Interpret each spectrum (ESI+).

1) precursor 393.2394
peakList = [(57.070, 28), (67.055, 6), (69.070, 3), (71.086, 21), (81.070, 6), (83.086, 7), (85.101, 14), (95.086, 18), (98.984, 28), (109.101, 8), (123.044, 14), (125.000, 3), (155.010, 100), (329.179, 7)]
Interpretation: The ion is C19H38O6P+. Class: Glycerophospholipids. (p = 1.00). RT = 6.2 min.
Peak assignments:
m/z 155.010 C3H8O5P+
m/z 123.044 C7H7O2+
m/z 109.101 C8H13+
m/z 98.984 H4O4P+
m/z 95.086 C7H11+
m/z 85.101 C6H13+
m/z 83.086 C6H11+
m/z 81.070 C6H9+
m/z 71.086 C5H11+
m/z 67.055 C5H7+
m/z 57.070 C4H9+
Chance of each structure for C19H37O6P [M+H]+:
CPA(16:0/0:0), CCCCCCCCCCCCCCCC(=O)OCC1COP(=O)(O)O1 (30%)
not listed (70%)

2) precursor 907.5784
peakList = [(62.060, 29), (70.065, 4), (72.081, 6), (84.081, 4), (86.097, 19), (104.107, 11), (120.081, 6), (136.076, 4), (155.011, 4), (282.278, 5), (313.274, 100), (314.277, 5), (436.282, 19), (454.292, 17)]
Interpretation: The ion is C42H89N2O14P2+. Class: Glycerophospholipids. (p = 0.97). RT = 6.2 min.
Peak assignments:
m/z 436.282 C21H43NO6P+
m/z 313.274 C19H37O3+
m/z 136.076 C8H10NO+
m/z 120.081 C8H10N+
m/z 104.107 C5H14NO+
m/z 86.097 C5H12N+
m/z 72.081 C4H10N+
m/z 70.065 C4H8N+
m/z 62.060 C2H8NO+

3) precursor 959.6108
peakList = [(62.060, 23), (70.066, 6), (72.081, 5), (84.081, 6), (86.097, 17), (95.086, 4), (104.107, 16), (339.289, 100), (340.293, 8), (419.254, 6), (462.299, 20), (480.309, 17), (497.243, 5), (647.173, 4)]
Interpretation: The ion is C46H93N2O14P2+. Class: Glycerophospholipids. (p = 0.97). RT = 6.4 min.
Peak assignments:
m/z 480.309 C23H47NO7P+
m/z 339.289 C21H39O3+
m/z 104.107 C5H14NO+
m/z 95.086 C7H11+
m/z 86.097 C5H12N+
m/z 84.081 C5H10N+
m/z 72.081 C4H10N+
m/z 70.066 C4H8N+
m/z 62.060 C2H8NO+

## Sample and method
Species: Mus musculus
Instrument: Q Exactive
This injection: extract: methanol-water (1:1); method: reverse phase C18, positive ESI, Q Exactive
Study: ABX 3D Mouse Plates 1-16
